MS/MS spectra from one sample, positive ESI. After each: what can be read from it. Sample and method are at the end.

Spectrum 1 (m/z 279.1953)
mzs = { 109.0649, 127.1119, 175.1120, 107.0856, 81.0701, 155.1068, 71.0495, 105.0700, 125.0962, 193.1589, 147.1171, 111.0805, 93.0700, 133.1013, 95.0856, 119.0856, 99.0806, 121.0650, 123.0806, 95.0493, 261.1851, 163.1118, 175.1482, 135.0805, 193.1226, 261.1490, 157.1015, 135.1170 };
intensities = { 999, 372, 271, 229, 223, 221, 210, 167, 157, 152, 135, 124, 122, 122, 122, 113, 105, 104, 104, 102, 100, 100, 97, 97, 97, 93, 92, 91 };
Assigned ions: 175.1120 C12H15O+, 155.1068 C9H15O2+, 127.1119 C8H15O+, 109.0649 C7H9O+, 107.0856 C8H11+, 81.0701 C6H9+. Ion formula C17H27O3+; adduct and structure open. Estimated probability 0.99. Retention time: 2.7 min.

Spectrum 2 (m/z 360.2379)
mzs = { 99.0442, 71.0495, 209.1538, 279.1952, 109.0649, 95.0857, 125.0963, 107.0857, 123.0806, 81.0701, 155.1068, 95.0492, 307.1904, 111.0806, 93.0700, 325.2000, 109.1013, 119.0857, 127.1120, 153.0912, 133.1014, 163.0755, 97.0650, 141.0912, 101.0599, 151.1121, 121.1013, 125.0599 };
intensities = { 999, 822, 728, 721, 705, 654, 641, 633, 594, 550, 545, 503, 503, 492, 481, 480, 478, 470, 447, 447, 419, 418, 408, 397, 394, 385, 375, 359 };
Fragment formulas: 209.1538 C13H21O2+, 99.0442 C5H7O2+, 71.0495 C4H7O+. Ion C18H34NO6+, likely [M+NH4]+ of C18H30O6; structure open. Estimated probability 0.99. Retention time: 2.7 min.

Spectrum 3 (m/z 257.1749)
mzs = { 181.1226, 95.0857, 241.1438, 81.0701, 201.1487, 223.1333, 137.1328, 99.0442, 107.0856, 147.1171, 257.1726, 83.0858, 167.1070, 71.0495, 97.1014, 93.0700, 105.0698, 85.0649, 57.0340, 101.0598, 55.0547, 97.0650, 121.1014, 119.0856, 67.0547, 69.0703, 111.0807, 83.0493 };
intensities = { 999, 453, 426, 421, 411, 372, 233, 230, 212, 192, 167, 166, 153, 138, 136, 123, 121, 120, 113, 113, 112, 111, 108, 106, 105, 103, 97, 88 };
Tentative composition C14H25O4+. Another ion of the same compound would help confirm this. Estimated probability 0.78. Retention time: 2.7 min.

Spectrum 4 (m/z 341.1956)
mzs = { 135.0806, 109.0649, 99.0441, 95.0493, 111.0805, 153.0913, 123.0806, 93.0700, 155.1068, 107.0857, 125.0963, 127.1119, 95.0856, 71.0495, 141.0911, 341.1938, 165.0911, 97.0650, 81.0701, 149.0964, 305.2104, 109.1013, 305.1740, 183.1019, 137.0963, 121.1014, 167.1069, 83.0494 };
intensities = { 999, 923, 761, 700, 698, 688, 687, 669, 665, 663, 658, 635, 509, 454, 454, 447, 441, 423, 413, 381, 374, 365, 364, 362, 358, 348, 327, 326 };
Fragments: 111.0805 C7H11O+, 109.0649 C7H9O+, 99.0441 C5H7O2+, 95.0493 C6H7O+. Ion formula C18H29O6+; adduct and structure open. Estimated probability 0.98. Retention time: 2.7 min.

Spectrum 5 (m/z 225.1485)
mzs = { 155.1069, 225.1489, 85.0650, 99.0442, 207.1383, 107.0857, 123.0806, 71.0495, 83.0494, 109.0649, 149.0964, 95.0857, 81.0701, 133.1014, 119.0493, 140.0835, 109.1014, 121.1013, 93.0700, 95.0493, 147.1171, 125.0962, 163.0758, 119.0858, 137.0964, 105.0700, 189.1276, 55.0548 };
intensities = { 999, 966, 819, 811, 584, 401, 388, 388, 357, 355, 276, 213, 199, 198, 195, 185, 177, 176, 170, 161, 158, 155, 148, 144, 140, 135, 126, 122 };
Ion formula C13H21O3+; adduct and structure open. Estimated probability 1.00. Retention time: 2.7 min.

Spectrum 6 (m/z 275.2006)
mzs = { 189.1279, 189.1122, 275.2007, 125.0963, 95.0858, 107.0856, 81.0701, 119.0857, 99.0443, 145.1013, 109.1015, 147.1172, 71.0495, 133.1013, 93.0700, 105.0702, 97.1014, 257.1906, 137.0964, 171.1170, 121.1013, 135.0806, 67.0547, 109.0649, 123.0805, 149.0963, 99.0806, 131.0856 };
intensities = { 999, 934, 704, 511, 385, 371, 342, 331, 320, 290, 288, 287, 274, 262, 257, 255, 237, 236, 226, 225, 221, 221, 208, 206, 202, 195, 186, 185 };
Ion formula C18H27O2+; adduct and structure open. Estimated probability 1.00. Retention time: 2.7 min.

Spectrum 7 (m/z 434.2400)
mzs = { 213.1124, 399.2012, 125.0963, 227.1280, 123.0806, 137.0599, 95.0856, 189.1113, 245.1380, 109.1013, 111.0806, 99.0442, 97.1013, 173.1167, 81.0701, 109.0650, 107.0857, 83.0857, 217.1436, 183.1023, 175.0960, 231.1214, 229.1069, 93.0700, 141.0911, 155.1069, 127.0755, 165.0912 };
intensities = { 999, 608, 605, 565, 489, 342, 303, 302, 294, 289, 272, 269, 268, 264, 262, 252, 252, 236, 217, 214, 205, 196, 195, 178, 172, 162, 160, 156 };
Main product ions: 399.2012 C20H31O8+, 227.1280 C12H19O4+, 213.1124 C11H17O4+, 137.0599 C8H9O2+. Ion C20H36NO9+, likely [M+NH4]+ of C20H32O9; structure open. Estimated probability 0.99. Retention time: 2.7 min.

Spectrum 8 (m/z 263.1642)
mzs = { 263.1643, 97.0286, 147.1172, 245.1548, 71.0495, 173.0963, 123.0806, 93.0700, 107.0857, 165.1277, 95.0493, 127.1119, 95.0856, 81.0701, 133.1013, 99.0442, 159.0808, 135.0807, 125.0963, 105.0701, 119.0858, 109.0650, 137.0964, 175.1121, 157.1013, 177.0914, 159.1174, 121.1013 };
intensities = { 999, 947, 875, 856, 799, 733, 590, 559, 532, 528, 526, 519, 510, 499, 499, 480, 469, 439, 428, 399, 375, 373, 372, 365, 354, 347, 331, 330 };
Ion formula C16H23O3+; adduct and structure open. Estimated probability 1.00. Retention time: 2.7 min.

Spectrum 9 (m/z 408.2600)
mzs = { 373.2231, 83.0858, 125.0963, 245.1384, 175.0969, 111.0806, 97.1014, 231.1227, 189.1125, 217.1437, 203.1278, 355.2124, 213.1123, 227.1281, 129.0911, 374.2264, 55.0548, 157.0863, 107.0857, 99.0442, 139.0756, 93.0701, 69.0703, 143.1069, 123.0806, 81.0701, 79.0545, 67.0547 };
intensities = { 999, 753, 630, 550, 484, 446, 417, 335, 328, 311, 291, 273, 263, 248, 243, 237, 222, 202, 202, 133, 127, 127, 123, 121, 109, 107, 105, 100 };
Ion C19H38NO8+, likely [M+NH4]+ of C19H34O8; structure open. Estimated probability 0.99. Retention time: 2.7 min.

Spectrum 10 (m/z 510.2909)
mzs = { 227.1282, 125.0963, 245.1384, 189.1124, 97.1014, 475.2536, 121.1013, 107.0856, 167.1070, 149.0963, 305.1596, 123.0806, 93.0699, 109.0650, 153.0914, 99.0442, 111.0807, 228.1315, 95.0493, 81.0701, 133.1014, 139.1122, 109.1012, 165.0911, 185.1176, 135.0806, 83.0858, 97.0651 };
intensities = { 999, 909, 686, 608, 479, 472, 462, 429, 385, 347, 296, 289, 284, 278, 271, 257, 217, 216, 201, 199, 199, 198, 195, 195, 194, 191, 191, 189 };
Fragment formulas: 245.1384 C12H21O5+, 227.1282 C12H19O4+, 189.1124 C9H17O4+. Ion C23H44NO11+, likely [M+NH4]+ of C23H40O11; structure open. Estimated probability 0.99. Retention time: 2.8 min.

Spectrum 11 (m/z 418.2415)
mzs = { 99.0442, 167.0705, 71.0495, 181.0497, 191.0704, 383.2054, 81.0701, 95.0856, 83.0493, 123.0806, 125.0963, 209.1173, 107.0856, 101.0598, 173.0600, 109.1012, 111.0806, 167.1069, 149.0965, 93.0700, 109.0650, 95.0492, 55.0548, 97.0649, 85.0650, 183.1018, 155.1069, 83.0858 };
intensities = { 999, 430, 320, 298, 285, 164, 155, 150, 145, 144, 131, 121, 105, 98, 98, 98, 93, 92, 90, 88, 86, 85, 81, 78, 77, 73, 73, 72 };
Ion C20H36NO8+, likely [M+NH4]+ of C20H32O8; structure open. Estimated probability 0.91. Retention time: 2.8 min.

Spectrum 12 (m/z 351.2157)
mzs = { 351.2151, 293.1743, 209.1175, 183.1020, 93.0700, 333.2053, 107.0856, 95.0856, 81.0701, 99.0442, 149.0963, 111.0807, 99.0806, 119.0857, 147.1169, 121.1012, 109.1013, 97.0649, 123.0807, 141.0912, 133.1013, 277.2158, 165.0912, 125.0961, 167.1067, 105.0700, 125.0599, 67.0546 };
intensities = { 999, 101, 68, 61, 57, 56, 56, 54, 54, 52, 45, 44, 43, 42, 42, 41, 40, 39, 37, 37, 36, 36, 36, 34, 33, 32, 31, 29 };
Assigned ions: 333.2053 C20H29O4+, 293.1743 C17H25O4+, 209.1175 C12H17O3+, 183.1020 C10H15O3+, 107.0856 C8H11+, 93.0700 C7H9+. Ion formula C20H31O5+; adduct and structure open. Estimated probability 0.99. Retention time: 2.8 min.

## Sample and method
Organism: Homo sapiens
MS platform: Q Exactive
This injection: extract: ethanol-water (9:1); material: colostrum; method: C18 reverse phase, positive ESI, Q Exactive; time: day 3
